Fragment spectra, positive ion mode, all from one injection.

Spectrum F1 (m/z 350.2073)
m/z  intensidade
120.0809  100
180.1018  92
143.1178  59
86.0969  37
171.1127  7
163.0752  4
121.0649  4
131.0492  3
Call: Likely formula C18H27N3O4 ([M+H]+, ion C18H28N3O4+). (p = 0.97). Elutes at 5.2 min.
Fragment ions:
- 86.0969 = C5H12N+
- 143.1178 = C7H15N2O+
- 163.0752 = C10H11O2+
- 171.1127 = C8H15N2O2+
- 180.1018 = C10H14NO2+

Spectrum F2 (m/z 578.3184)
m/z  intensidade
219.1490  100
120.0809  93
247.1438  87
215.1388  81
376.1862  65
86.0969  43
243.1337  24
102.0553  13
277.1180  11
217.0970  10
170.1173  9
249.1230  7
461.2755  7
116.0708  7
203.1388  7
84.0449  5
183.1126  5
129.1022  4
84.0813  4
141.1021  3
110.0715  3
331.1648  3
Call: Likely formula C28H43N5O8 ([M+H]+, ion C28H44N5O8+). Class: Carboxylic acids and derivatives. (p = 0.95). Elutes at 5.3 min.
Fragment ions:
- 84.0449 = C4H6NO+
- 84.0813 = C5H10N+
- 86.0969 = C5H12N+
- 102.0553 = C4H8NO2+
- 116.0708 = C5H10NO2+
- 170.1173 = C9H16NO2+
- 183.1126 = C9H15N2O2+
- 203.1388 = C9H19N2O3+
- 215.1388 = C10H19N2O3+
- 217.0970 = C12H13N2O2+
- 219.1490 = C13H19N2O+
- 243.1337 = C11H19N2O4+
- 247.1438 = C14H19N2O2+
- 249.1230 = C13H17N2O3+
- 277.1180 = C14H17N2O4+
- 376.1862 = C19H26N3O5+
- 461.2755 = C24H37N4O5+

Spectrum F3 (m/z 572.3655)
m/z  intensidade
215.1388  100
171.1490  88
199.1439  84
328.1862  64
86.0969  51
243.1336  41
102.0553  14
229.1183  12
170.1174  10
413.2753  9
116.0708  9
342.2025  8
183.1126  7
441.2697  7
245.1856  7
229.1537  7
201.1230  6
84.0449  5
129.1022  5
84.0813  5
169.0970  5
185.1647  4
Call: Likely formula C27H49N5O8 ([M+H]+, ion C27H50N5O8+). (p = 0.96). Elutes at 5.4 min.
Fragment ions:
- 84.0449 = C4H6NO+
- 84.0813 = C5H10N+
- 86.0969 = C5H12N+
- 102.0553 = C4H8NO2+
- 116.0708 = C5H10NO2+
- 169.0970 = C8H13N2O2+
- 170.1174 = C9H16NO2+
- 171.1490 = C9H19N2O+
- 183.1126 = C9H15N2O2+
- 185.1647 = C10H21N2O+
- 199.1439 = C10H19N2O2+
- 201.1230 = C9H17N2O3+
- 215.1388 = C10H19N2O3+
- 229.1183 = C10H17N2O4+
- 243.1336 = C11H19N2O4+
- 245.1856 = C12H25N2O3+
- 328.1862 = C15H26N3O5+
- 342.2025 = C16H28N3O5+
- 413.2753 = C20H37N4O5+
- 441.2697 = C21H37N4O6+

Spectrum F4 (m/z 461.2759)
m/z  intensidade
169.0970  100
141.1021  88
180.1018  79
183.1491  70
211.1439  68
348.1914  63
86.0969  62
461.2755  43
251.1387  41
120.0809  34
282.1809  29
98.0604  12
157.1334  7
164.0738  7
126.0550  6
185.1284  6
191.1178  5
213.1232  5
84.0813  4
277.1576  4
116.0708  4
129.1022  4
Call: Likely formula C24H36N4O5 ([M+H]+, ion C24H37N4O5+). (p = 0.94). Elutes at 5.4 min.
Fragment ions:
- 84.0813 = C5H10N+
- 86.0969 = C5H12N+
- 98.0604 = C5H8NO+
- 116.0708 = C5H10NO2+
- 126.0550 = C6H8NO2+
- 141.1021 = C7H13N2O+
- 157.1334 = C8H17N2O+
- 169.0970 = C8H13N2O2+
- 180.1018 = C10H14NO2+
- 183.1491 = C10H19N2O+
- 185.1284 = C9H17N2O2+
- 191.1178 = C11H15N2O+
- 211.1439 = C11H19N2O2+
- 213.1232 = C10H17N2O3+
- 251.1387 = C13H19N2O3+
- 282.1809 = C14H24N3O3+
- 348.1914 = C18H26N3O4+
- 461.2755 = precursor
Candidates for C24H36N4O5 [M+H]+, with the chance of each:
- COC(=O)C(Cc1ccccc1)NC(=O)C(C)NC(=O)C1CCCN1C(=O)C(N)CC(C)C (in silico) 10%
- CCC(C)C(N)C(=O)N1CCCC1C(=O)NC(C)C(=O)NC(Cc1ccccc1)C(=O)OC (in silico) 5%
- none of these 85%

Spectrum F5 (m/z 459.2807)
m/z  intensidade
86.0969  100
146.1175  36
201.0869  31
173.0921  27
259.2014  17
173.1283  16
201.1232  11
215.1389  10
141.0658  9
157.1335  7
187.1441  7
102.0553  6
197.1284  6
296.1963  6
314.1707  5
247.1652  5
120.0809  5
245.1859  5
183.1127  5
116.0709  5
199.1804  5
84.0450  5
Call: Likely formula C21H38N4O7 ([M+H]+, ion C21H39N4O7+). (p = 0.94). Elutes at 5.4 min.
Fragment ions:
- 84.0450 = C4H6NO+
- 86.0969 = C5H12N+
- 102.0553 = C4H8NO2+
- 116.0709 = C5H10NO2+
- 141.0658 = C6H9N2O2+
- 146.1175 = C7H16NO2+
- 157.1335 = C8H17N2O+
- 173.0921 = C7H13N2O3+
- 173.1283 = C8H17N2O2+
- 183.1127 = C9H15N2O2+
- 187.1441 = C9H19N2O2+
- 197.1284 = C10H17N2O2+
- 199.1804 = C11H23N2O+
- 201.0869 = C8H13N2O4+
- 201.1232 = C9H17N2O3+
- 215.1389 = C10H19N2O3+
- 245.1859 = C12H25N2O3+
- 247.1652 = C11H23N2O4+
- 259.2014 = C13H27N2O3+
- 296.1963 = C15H26N3O3+
- 314.1707 = C14H24N3O5+

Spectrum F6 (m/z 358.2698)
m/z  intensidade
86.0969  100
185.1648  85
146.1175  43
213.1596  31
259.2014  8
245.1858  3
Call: Likely formula C18H35N3O4 ([M+H]+, ion C18H36N3O4+). Class: Polypeptides. (p = 0.98). Elutes at 5.4 min.
Fragment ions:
- 86.0969 = C5H12N+
- 146.1175 = C7H16NO2+
- 185.1648 = C10H21N2O+
- 213.1596 = C11H21N2O2+
- 259.2014 = C13H27N2O3+ (C5H9NO lost)

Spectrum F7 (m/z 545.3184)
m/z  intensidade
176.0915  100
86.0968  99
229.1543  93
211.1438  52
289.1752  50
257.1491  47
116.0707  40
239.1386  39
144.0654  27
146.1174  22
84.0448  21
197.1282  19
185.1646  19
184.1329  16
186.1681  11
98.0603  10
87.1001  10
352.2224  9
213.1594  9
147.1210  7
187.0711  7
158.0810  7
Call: Likely formula C25H44N4O9 ([M+H]+, ion C25H45N4O9+). (p = 0.94). Elutes at 5.4 min.
Fragment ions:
- 84.0448 = C4H6NO+
- 86.0968 = C5H12N+
- 98.0603 = C5H8NO+
- 116.0707 = C5H10NO2+
- 144.0654 = C6H10NO3+
- 146.1174 = C7H16NO2+
- 158.0810 = C7H12NO3+
- 176.0915 = C7H14NO4+
- 184.1329 = C10H18NO2+
- 185.1646 = C10H21N2O+
- 187.0711 = C7H11N2O4+
- 197.1282 = C10H17N2O2+
- 211.1438 = C11H19N2O2+
- 213.1594 = C11H21N2O2+
- 229.1543 = C11H21N2O3+
- 239.1386 = C12H19N2O3+
- 257.1491 = C12H21N2O4+
- 289.1752 = C13H25N2O5+
- 352.2224 = C18H30N3O4+

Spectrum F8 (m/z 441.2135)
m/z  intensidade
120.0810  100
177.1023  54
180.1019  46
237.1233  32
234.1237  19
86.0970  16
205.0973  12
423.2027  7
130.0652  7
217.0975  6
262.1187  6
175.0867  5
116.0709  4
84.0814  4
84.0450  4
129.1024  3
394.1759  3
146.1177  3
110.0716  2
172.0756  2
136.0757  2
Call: Level 3: related to the [M+H]+ ion of PheGlyGlyPhe, NC(Cc1ccccc1)C(=O)NCC(=O)NCC(=O)NC(Cc1ccccc1)C(=O)O, with +CH2 (+14.0157 Da). 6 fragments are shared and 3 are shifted. Likely C23H28N4O5, observed as [M+H]+. The formula is firmer than the structure. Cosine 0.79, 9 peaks. Elutes at 5.5 min.
Fragment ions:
- 177.1023 = C10H13N2O+
- 180.1019 = C10H14NO2+
- 205.0973 = C11H13N2O2+
- 217.0975 = C12H13N2O2+
- 237.1233 = C12H17N2O3+
- 262.1187 = C13H16N3O3+
- 423.2027 = C23H27N4O4+ (H2O lost)

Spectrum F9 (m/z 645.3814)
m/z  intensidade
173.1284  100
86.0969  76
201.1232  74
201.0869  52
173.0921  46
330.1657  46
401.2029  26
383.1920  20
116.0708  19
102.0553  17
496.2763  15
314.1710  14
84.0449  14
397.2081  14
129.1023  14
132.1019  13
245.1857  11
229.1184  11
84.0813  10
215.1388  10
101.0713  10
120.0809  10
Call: Likely formula C29H52N6O10 ([M+H]+, ion C29H53N6O10+). Class: Carboxylic acids and derivatives. (p = 0.99). Elutes at 5.5 min.
Fragment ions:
- 84.0449 = C4H6NO+
- 84.0813 = C5H10N+
- 86.0969 = C5H12N+
- 101.0713 = C4H9N2O+
- 102.0553 = C4H8NO2+
- 116.0708 = C5H10NO2+
- 132.1019 = C6H14NO2+
- 173.0921 = C7H13N2O3+
- 173.1284 = C8H17N2O2+
- 201.0869 = C8H13N2O4+
- 201.1232 = C9H17N2O3+
- 215.1388 = C10H19N2O3+
- 229.1184 = C10H17N2O4+
- 245.1857 = C12H25N2O3+
- 314.1710 = C14H24N3O5+
- 330.1657 = C14H24N3O6+
- 401.2029 = C17H29N4O7+
- 496.2763 = C23H38N5O7+

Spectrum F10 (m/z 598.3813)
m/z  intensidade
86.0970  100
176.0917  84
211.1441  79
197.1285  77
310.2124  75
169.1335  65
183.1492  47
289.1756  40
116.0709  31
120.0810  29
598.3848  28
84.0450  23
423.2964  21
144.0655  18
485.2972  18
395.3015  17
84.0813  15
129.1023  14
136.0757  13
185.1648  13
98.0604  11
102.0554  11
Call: Likely formula C29H51N5O8 ([M+H]+, ion C29H52N5O8+). Class: Polypeptides. (p = 0.98). Elutes at 5.5 min.
Fragment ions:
- 84.0450 = C4H6NO+
- 84.0813 = C5H10N+
- 86.0970 = C5H12N+
- 98.0604 = C5H8NO+
- 102.0554 = C4H8NO2+
- 116.0709 = C5H10NO2+
- 136.0757 = C8H10NO+
- 144.0655 = C6H10NO3+
- 169.1335 = C9H17N2O+
- 176.0917 = C7H14NO4+
- 183.1492 = C10H19N2O+
- 185.1648 = C10H21N2O+
- 197.1285 = C10H17N2O2+
- 211.1441 = C11H19N2O2+
- 289.1756 = C13H25N2O5+
- 310.2124 = C16H28N3O3+
- 395.3015 = C21H39N4O3+
- 485.2972 = C23H41N4O7+
- 598.3848 = precursor

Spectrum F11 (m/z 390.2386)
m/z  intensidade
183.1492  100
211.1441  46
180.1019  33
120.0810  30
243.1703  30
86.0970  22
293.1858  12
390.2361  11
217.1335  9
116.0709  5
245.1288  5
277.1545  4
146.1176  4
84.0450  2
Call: Likely formula C21H31N3O4 ([M+H]+, ion C21H32N3O4+). (p = 0.98). Elutes at 5.5 min.
Fragment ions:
- 86.0970 = C5H12N+
- 116.0709 = C5H10NO2+
- 146.1176 = C7H16NO2+
- 180.1019 = C10H14NO2+
- 183.1492 = C10H19N2O+
- 211.1441 = C11H19N2O2+
- 217.1335 = C13H17N2O+
- 243.1703 = C12H23N2O3+
- 245.1288 = C14H17N2O2+
- 277.1545 = C15H21N2O3+
- 293.1858 = C16H25N2O3+ (C5H7NO lost)
- 390.2361 = precursor

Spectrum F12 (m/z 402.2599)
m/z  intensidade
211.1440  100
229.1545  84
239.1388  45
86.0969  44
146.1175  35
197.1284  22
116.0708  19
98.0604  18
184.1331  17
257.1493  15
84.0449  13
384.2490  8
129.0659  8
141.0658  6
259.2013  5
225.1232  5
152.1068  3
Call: Likely formula C19H35N3O6 ([M+H]+, ion C19H36N3O6+). Class: Polypeptides. (p = 1.00). Elutes at 5.6 min.
Fragment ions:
- 84.0449 = C4H6NO+
- 86.0969 = C5H12N+
- 98.0604 = C5H8NO+
- 116.0708 = C5H10NO2+
- 129.0659 = C5H9N2O2+
- 141.0658 = C6H9N2O2+
- 146.1175 = C7H16NO2+
- 184.1331 = C10H18NO2+
- 197.1284 = C10H17N2O2+
- 211.1440 = C11H19N2O2+
- 225.1232 = C11H17N2O3+
- 229.1545 = C11H21N2O3+
- 239.1388 = C12H19N2O3+
- 257.1493 = C12H21N2O4+
- 259.2013 = C13H27N2O3+
- 384.2490 = C19H34N3O5+ (H2O lost)

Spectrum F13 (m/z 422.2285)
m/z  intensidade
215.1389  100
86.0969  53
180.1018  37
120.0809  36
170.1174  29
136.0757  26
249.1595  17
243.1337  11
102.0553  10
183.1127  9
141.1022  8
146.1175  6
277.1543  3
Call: Likely formula C21H31N3O6 ([M+H]+, ion C21H32N3O6+). Class: Polypeptides. (p = 0.98). Elutes at 5.6 min.
Fragment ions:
- 86.0969 = C5H12N+
- 102.0553 = C4H8NO2+
- 136.0757 = C8H10NO+
- 141.1022 = C7H13N2O+
- 146.1175 = C7H16NO2+
- 170.1174 = C9H16NO2+
- 180.1018 = C10H14NO2+
- 183.1127 = C9H15N2O2+
- 215.1389 = C10H19N2O3+
- 243.1337 = C11H19N2O4+
- 249.1595 = C14H21N2O2+

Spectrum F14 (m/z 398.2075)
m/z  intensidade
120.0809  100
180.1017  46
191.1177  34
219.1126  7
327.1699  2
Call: Likely formula C22H27N3O4 ([M+H]+, ion C22H28N3O4+). Class: Polypeptides. (p = 1.00). Elutes at 5.7 min.
Fragment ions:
- 180.1017 = C10H14NO2+
- 191.1177 = C11H15N2O+
- 219.1126 = C12H15N2O2+
Candidates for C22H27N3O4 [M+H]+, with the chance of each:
- COC(=O)C(Cc1ccccc1)NC(=O)C(Cc1ccccc1)NC(=O)C(C)N (in silico) 16%
- COC(=O)C(Cc1ccccc1)NC(=O)C(C)NC(=O)C(N)Cc1ccccc1 (in silico) 5%
- none of these 79%

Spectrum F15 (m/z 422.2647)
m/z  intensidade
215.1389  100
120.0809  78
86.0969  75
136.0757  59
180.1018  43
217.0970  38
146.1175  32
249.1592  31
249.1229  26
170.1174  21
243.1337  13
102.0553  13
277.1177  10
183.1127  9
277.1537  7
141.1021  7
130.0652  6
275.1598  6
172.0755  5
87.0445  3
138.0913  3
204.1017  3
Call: Likely formula C22H35N3O5 ([M+H]+, ion C22H36N3O5+). (p = 0.97). Elutes at 5.7 min.
Fragment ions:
- 86.0969 = C5H12N+
- 102.0553 = C4H8NO2+
- 130.0652 = C9H8N+
- 136.0757 = C8H10NO+
- 141.1021 = C7H13N2O+
- 146.1175 = C7H16NO2+
- 170.1174 = C9H16NO2+
- 172.0755 = C11H10NO+
- 180.1018 = C10H14NO2+
- 183.1127 = C9H15N2O2+
- 215.1389 = C10H19N2O3+
- 217.0970 = C12H13N2O2+
- 243.1337 = C11H19N2O4+
- 249.1229 = C13H17N2O3+
- 249.1592 = C14H21N2O2+
- 275.1598 = C12H23N2O5+
- 277.1177 = C14H17N2O4+

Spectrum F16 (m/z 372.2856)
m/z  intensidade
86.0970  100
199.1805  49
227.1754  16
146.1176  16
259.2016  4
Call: Likely formula C19H37N3O4 ([M+H]+, ion C19H38N3O4+). (p = 0.99). Elutes at 5.8 min.
Fragment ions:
- 86.0970 = C5H12N+
- 146.1176 = C7H16NO2+
- 199.1805 = C11H23N2O+
- 227.1754 = C12H23N2O2+
- 259.2016 = C13H27N2O3+

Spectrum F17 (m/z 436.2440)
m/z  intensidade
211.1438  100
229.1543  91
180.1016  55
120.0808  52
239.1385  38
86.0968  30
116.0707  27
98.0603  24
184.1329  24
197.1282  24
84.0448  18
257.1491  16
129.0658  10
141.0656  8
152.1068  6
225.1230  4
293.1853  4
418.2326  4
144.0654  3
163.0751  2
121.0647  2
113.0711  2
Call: Likely formula C22H33N3O6 ([M+H]+, ion C22H34N3O6+). Class: Polypeptides. (p = 0.99). Elutes at 5.8 min.
Fragment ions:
- 84.0448 = C4H6NO+
- 86.0968 = C5H12N+
- 98.0603 = C5H8NO+
- 116.0707 = C5H10NO2+
- 129.0658 = C5H9N2O2+
- 141.0656 = C6H9N2O2+
- 152.1068 = C9H14NO+
- 180.1016 = C10H14NO2+
- 184.1329 = C10H18NO2+
- 197.1282 = C10H17N2O2+
- 211.1438 = C11H19N2O2+
- 225.1230 = C11H17N2O3+
- 229.1543 = C11H21N2O3+
- 239.1385 = C12H19N2O3+
- 257.1491 = C12H21N2O4+

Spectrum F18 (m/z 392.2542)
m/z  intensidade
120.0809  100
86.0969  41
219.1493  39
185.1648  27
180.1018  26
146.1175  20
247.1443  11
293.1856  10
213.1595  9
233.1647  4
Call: Likely formula C21H33N3O4 ([M+H]+, ion C21H34N3O4+). Class: Polypeptides. (p = 1.00). Elutes at 5.8 min.
Fragment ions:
- 86.0969 = C5H12N+
- 146.1175 = C7H16NO2+
- 180.1018 = C10H14NO2+
- 185.1648 = C10H21N2O+
- 213.1595 = C11H21N2O2+
- 219.1493 = C13H19N2O+
- 233.1647 = C14H21N2O+
- 247.1443 = C14H19N2O2+
- 293.1856 = C16H25N2O3+ (C5H9NO lost)

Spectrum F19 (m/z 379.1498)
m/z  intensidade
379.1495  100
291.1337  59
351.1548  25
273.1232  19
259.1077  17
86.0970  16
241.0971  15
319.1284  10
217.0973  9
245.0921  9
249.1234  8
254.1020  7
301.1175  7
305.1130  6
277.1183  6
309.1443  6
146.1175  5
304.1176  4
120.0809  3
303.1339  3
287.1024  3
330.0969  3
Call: Ion formula probably C18H23N2O7+. (p = 0.59). Elutes at 5.9 min.
Fragment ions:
- 86.0970 = C5H12N+
- 146.1175 = C7H16NO2+
- 217.0973 = C12H13N2O2+
- 241.0971 = C14H13N2O2+
- 245.0921 = C13H13N2O3+
- 249.1234 = C13H17N2O3+
- 254.1020 = C12H16NO5+
- 259.1077 = C14H15N2O3+
- 273.1232 = C15H17N2O3+
- 277.1183 = C14H17N2O4+
- 287.1024 = C15H15N2O4+ (C3H8O3 lost)
- 291.1337 = C15H19N2O4+ (C3H4O3 lost)
- 303.1339 = C16H19N2O4+ (C2H4O3 lost)
- 304.1176 = C16H18NO5+ (C2H5NO2 lost)
- 305.1130 = C15H17N2O5+ (C3H6O2 lost)
- 309.1443 = C15H21N2O5+ (C3H2O2 lost)
- 319.1284 = C16H19N2O5+ (C2H4O2 lost)
- 330.0969 = C17H16NO6+ (CH7NO lost)
- 351.1548 = C17H23N2O6+ (CO lost)
- 379.1495 = precursor

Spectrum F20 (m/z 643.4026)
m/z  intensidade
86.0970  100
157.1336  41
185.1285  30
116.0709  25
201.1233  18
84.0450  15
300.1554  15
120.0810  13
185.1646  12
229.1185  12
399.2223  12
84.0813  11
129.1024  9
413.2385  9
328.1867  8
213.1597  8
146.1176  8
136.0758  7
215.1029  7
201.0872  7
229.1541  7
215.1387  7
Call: Likely formula C30H54N6O9 ([M+H]+, ion C30H55N6O9+). Class: Carboxylic acids and derivatives. (p = 0.96). Elutes at 5.9 min.
Fragment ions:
- 84.0450 = C4H6NO+
- 84.0813 = C5H10N+
- 86.0970 = C5H12N+
- 116.0709 = C5H10NO2+
- 136.0758 = C8H10NO+
- 146.1176 = C7H16NO2+
- 157.1336 = C8H17N2O+
- 185.1285 = C9H17N2O2+
- 185.1646 = C10H21N2O+
- 201.0872 = C8H13N2O4+
- 201.1233 = C9H17N2O3+
- 213.1597 = C11H21N2O2+
- 215.1029 = C9H15N2O4+
- 215.1387 = C10H19N2O3+
- 229.1185 = C10H17N2O4+
- 229.1541 = C11H21N2O3+
- 300.1554 = C13H22N3O5+
- 328.1867 = C15H26N3O5+
- 413.2385 = C19H33N4O6+

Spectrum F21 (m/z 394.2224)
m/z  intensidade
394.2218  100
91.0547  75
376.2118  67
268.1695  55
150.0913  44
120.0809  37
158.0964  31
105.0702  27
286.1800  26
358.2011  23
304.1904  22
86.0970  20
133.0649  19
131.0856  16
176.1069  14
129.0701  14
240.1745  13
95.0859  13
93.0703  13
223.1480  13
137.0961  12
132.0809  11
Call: Likely formula C21H31NO6 ([M+H]+, ion C21H32NO6+). (p = 0.91). Elutes at 5.9 min.
Fragment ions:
- 86.0970 = C5H12N+
- 91.0547 = C7H7+
- 93.0703 = C7H9+
- 95.0859 = C7H11+
- 105.0702 = C8H9+
- 129.0701 = C10H9+
- 131.0856 = C10H11+
- 132.0809 = C9H10N+
- 133.0649 = C9H9O+
- 137.0961 = C9H13O+
- 150.0913 = C9H12NO+
- 158.0964 = C11H12N+
- 176.1069 = C11H14NO+
- 240.1745 = C17H22N+
- 268.1695 = C18H22NO+
- 286.1800 = C18H24NO2+
- 304.1904 = C18H26NO3+ (C3H6O3 lost)
- 358.2011 = C21H28NO4+ (2 H2O lost)
- 376.2118 = C21H30NO5+ (H2O lost)
- 394.2218 = precursor

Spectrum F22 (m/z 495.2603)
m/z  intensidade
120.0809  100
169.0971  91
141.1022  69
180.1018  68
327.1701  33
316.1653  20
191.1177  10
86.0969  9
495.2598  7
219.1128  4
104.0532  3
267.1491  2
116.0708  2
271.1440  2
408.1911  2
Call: Likely formula C27H34N4O5 ([M+H]+, ion C27H35N4O5+). Class: Polypeptides. (p = 1.00). Elutes at 5.9 min.
Fragment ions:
- 86.0969 = C5H12N+
- 141.1022 = C7H13N2O+
- 169.0971 = C8H13N2O2+
- 180.1018 = C10H14NO2+
- 191.1177 = C11H15N2O+
- 219.1128 = C12H15N2O2+
- 316.1653 = C17H22N3O3+
- 327.1701 = C19H23N2O3+
- 495.2598 = precursor
Candidates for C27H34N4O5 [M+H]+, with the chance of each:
- COC(=O)C(Cc1ccccc1)NC(=O)C(Cc1ccccc1)NC(=O)C(C)NC(=O)C1CCCN1 (in silico) 16%
- none of these 84%

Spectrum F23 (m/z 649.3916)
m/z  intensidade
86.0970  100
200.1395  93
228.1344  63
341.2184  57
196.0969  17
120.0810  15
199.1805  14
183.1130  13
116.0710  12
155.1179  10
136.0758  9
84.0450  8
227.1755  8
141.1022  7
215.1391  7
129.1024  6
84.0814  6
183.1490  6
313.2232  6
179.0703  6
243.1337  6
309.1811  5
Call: Likely formula C32H52N6O8 ([M+H]+, ion C32H53N6O8+). (p = 0.98). Elutes at 6.0 min.
Fragment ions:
- 84.0450 = C4H6NO+
- 84.0814 = C5H10N+
- 86.0970 = C5H12N+
- 116.0710 = C5H10NO2+
- 136.0758 = C8H10NO+
- 141.1022 = C7H13N2O+
- 155.1179 = C8H15N2O+
- 179.0703 = C10H11O3+
- 183.1130 = C9H15N2O2+
- 183.1490 = C10H19N2O+
- 196.0969 = C10H14NO3+
- 199.1805 = C11H23N2O+
- 200.1395 = C9H18N3O2+
- 215.1391 = C10H19N2O3+
- 227.1755 = C12H23N2O2+
- 228.1344 = C10H18N3O3+
- 243.1337 = C11H19N2O4+
- 309.1811 = C16H25N2O4+
- 313.2232 = C15H29N4O3+
- 341.2184 = C16H29N4O4+

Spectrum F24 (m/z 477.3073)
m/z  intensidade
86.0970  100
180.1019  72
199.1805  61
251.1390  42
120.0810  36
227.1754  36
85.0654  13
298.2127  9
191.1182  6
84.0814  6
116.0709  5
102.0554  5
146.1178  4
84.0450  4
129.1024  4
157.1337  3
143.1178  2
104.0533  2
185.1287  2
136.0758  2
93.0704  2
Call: Likely formula C25H40N4O5 ([M+H]+, ion C25H41N4O5+). Class: Polypeptides. (p = 0.98). Elutes at 6.0 min.
Fragment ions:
- 84.0450 = C4H6NO+
- 84.0814 = C5H10N+
- 85.0654 = C5H9O+
- 86.0970 = C5H12N+
- 102.0554 = C4H8NO2+
- 116.0709 = C5H10NO2+
- 146.1178 = C7H16NO2+
- 180.1019 = C10H14NO2+
- 191.1182 = C11H15N2O+
- 199.1805 = C11H23N2O+
- 227.1754 = C12H23N2O2+
- 251.1390 = C13H19N2O3+
- 298.2127 = C15H28N3O3+

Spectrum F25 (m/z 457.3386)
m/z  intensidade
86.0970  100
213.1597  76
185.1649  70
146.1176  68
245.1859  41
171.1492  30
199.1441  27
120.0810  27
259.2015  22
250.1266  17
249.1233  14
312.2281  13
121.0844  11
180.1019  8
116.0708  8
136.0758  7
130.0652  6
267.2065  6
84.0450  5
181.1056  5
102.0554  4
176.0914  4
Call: Likely formula C23H44N4O5 ([M+H]+, ion C23H45N4O5+). (p = 0.97). Elutes at 6.1 min.
Fragment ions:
- 84.0450 = C4H6NO+
- 86.0970 = C5H12N+
- 102.0554 = C4H8NO2+
- 116.0708 = C5H10NO2+
- 130.0652 = C9H8N+
- 136.0758 = C8H10NO+
- 146.1176 = C7H16NO2+
- 171.1492 = C9H19N2O+
- 176.0914 = C7H14NO4+
- 180.1019 = C10H14NO2+
- 185.1649 = C10H21N2O+
- 199.1441 = C10H19N2O2+
- 213.1597 = C11H21N2O2+
- 245.1859 = C12H25N2O3+
- 249.1233 = C13H17N2O3+
- 259.2015 = C13H27N2O3+
- 267.2065 = C15H27N2O2+
- 312.2281 = C16H30N3O3+

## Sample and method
Source given for the study: Lingulodinium
Instrument: Q Exactive
Setting: coastal pier, red tide bloom
Material: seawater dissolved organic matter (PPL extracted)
Method: positive mode
Project: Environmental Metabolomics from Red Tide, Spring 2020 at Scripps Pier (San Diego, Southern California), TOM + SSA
